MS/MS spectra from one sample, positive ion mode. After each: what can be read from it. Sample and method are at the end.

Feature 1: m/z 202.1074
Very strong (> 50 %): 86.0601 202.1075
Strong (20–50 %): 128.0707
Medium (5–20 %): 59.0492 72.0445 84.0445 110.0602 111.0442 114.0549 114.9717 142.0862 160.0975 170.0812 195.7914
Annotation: Composition C9H16NO4+; not identified further. RT 1.3 min.
Peak formulas, by exact mass: 59.0492 = C3H7O+; 72.0445 = C3H6NO+; 84.0445 = C4H6NO+; 86.0601 = C4H8NO+; 110.0602 = C6H8NO+ (loss of C3H8O3); 111.0442 = C6H7O2+ (loss of C3H9NO2); 114.0549 = C5H8NO2+ (loss of C4H8O2); 128.0707 = C6H10NO2+ (loss of C3H6O2); 142.0862 = C7H12NO2+ (loss of C2H4O2); 160.0975 = C7H14NO3+ (loss of C2H2O); 170.0812 = C8H12NO3+ (loss of CH4O); 202.1075 = C9H16NO4+ (precursor)
Structure candidates for C9H15NO4 [M+H]+, most likely first: C=C1OC(OC)CC(NC(C)=O)C1O: 0.07; COC1COC2C(NC(C)=O)COC12 (in silico): 0.05; COC1OC(C)C(NC(C)=O)C2OC12: 0.04; CCC(=O)NC1COC2C(O)COC12: 0.04; none of these: 0.80

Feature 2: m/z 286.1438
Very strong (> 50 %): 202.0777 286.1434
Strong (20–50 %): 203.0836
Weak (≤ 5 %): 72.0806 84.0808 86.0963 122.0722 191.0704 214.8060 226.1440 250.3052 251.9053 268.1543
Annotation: Ion formula probably C17H20NO3+. RT 1.6 min.
Peak formulas, by exact mass: 72.0806 = C4H10N+; 86.0963 = C5H12N+; 286.1434 = C17H20NO3+ (precursor)

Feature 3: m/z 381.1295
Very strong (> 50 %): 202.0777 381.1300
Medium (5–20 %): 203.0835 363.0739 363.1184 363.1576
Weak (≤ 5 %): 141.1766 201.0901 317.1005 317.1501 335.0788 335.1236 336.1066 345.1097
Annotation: Unassigned. RT 1.6 min.

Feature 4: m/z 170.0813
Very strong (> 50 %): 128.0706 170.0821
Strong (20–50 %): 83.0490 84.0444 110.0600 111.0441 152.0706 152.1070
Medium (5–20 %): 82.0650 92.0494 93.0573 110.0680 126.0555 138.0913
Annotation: Composition C8H12NO3+; not identified further. RT 1.3 min.
Peak formulas, by exact mass: 82.0650 = C5H8N+ (loss of C3H4O3); 83.0490 = C5H7O+ (loss of C3H5NO2); 84.0444 = C4H6NO+ (loss of C4H6O2); 92.0494 = C6H6N+ (loss of C2H6O3); 93.0573 = C6H7N+•; 110.0600 = C6H8NO+ (loss of C2H4O2); 111.0441 = C6H7O2+ (loss of C2H5NO); 126.0555 = C6H8NO2+ (loss of C2H4O); 128.0706 = C6H10NO2+ (loss of C2H2O); 152.0706 = C8H10NO2+ (loss of H2O); 170.0821 = C8H12NO3+ (precursor)

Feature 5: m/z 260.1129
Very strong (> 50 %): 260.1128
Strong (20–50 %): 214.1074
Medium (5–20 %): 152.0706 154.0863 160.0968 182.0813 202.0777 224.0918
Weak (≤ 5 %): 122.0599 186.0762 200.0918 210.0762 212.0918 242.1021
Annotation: Ion C11H18NO6+, likely [M+H]+ of C11H17NO6; structure open. RT 1.3 min.
Peak formulas, by exact mass: 122.0599 = C7H8NO+; 152.0706 = C8H10NO2+; 154.0863 = C8H12NO2+; 160.0968 = C7H14NO3+; 182.0813 = C9H12NO3+ (loss of C2H6O3); 186.0762 = C8H12NO4+ (loss of C3H6O2); 200.0918 = C9H14NO4+ (loss of C2H4O2); 210.0762 = C10H12NO4+ (loss of CH6O2); 212.0918 = C10H14NO4+ (loss of CH4O2); 214.1074 = C10H16NO4+ (loss of CH2O2); 224.0918 = C11H14NO4+ (loss of 2 H2O); 242.1021 = C11H16NO5+ (loss of H2O); 260.1128 = C11H18NO6+ (precursor)

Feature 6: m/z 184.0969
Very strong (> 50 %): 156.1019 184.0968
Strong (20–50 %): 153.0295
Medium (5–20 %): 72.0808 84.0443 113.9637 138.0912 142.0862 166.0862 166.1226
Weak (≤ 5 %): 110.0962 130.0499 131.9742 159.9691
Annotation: Composition C9H14NO3+; not identified further. May be an in-source fragment. RT 1.6 min.
Peak formulas, by exact mass: 72.0808 = C4H10N+; 84.0443 = C4H6NO+; 110.0962 = C7H12N+ (loss of C2H2O3); 130.0499 = C5H8NO3+ (loss of C4H6); 138.0912 = C8H12NO+ (loss of CH2O2); 142.0862 = C7H12NO2+ (loss of C2H2O); 156.1019 = C8H14NO2+ (loss of CO); 166.0862 = C9H12NO2+ (loss of H2O); 184.0968 = C9H14NO3+ (precursor)

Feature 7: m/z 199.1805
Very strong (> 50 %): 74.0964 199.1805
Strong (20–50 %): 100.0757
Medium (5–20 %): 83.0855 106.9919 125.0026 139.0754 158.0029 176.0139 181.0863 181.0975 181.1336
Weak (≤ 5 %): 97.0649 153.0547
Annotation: Ion C11H23N2O+, likely [M+H]+ of C11H22N2O; structure open. Class: Organic carbonic acids and derivatives. RT 1.6 min.
Peak formulas, by exact mass: 74.0964 = C4H12N+; 83.0855 = C6H11+; 97.0649 = C6H9O+; 100.0757 = C5H10NO+ (loss of C6H13N); 199.1805 = C11H23N2O+ (precursor)
Structure candidates for C11H22N2O [M+H]+, most likely first: 3-cyclohexyl-1,1-diethylurea, CCN(CC)C(=O)NC1CCCCC1: 0.46; none of these: 0.54

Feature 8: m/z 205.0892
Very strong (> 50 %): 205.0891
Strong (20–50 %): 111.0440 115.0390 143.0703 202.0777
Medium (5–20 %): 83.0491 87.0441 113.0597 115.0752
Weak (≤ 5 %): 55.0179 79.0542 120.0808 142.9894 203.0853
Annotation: Ion formula probably C9H17O3S+. RT 1.1 min.
Peak formulas, by exact mass: 55.0179 = C3H3O+; 79.0542 = C6H7+; 83.0491 = C5H7O+; 87.0441 = C4H7O2+; 111.0440 = C6H7O2+ (loss of C3H10OS); 113.0597 = C6H9O2+ (loss of C3H8OS); 115.0390 = C5H7O3+ (loss of C4H10S); 115.0752 = C6H11O2+ (loss of C3H6OS); 143.0703 = C7H11O3+ (loss of C2H6S)

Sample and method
Listed for the study as a whole: Synechococcus, environmental samples
Mass spectrometer: Orbitrap Exploris 480
Preparation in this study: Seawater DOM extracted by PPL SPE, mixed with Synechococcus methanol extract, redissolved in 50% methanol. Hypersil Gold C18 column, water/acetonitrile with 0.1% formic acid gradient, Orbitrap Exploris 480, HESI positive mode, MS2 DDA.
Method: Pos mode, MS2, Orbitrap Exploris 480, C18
Material: DOM extract with high algal extract (45 ug)
Project: DOM Interlab Ring Trial LCMS - Lab 26
Repository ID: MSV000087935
